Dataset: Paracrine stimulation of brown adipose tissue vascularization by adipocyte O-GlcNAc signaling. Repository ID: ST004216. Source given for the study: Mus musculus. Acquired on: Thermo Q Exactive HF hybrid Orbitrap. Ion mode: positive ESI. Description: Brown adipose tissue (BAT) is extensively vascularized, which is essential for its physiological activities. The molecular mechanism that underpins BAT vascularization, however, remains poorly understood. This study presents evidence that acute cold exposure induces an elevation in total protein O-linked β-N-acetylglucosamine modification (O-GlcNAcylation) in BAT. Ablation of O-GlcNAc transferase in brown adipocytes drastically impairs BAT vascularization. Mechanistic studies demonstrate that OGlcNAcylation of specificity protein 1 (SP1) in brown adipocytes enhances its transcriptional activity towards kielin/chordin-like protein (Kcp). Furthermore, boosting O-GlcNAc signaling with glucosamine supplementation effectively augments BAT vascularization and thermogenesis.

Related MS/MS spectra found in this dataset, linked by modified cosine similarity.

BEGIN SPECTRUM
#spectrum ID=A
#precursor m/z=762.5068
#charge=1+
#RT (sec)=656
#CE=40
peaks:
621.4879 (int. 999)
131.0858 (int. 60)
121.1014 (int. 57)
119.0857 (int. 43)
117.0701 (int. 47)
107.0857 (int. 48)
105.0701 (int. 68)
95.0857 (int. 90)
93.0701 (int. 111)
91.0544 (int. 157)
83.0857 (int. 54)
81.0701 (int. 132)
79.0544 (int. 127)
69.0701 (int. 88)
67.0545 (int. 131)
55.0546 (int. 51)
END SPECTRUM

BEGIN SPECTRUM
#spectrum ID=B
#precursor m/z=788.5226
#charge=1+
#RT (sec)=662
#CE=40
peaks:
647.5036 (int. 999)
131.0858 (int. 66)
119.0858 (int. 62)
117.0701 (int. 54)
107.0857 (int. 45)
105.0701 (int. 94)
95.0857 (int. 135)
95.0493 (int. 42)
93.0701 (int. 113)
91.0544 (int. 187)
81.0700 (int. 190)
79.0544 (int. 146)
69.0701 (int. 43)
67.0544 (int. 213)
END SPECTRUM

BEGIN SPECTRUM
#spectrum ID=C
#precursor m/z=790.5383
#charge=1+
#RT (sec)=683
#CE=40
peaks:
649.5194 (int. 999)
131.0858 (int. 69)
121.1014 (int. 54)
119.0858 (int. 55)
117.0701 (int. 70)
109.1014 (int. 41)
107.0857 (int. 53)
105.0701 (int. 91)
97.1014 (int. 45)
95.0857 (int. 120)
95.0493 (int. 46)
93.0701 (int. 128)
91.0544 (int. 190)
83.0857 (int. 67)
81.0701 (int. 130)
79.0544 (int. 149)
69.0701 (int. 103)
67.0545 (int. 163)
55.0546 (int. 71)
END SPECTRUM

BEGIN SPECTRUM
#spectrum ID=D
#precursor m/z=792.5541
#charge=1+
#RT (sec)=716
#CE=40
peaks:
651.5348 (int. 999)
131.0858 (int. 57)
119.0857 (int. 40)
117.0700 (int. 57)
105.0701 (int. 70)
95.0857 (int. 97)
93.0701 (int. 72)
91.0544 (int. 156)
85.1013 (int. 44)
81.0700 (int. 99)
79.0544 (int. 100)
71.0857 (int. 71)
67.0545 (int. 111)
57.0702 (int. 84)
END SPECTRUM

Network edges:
A to C: +28.0315, +C2H4
A to B: +26.0158, +C2H2
A to D: +30.0473, +C2H6

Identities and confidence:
A: Lipid: PE 38:7 (C43H72NO8P, [M+H]+).
C: phosphatidylethanolamine; PE 40:7; C45H76NO8P; [M+H]+.
B: phosphatidylethanolamine; PE 40:8; C45H74NO8P; [M+H]+.
D: PE 40:6, C45H78NO8P, [M+H]+; phosphatidylethanolamine by its class-specific fragments. Only the total of carbons and double bonds is known.
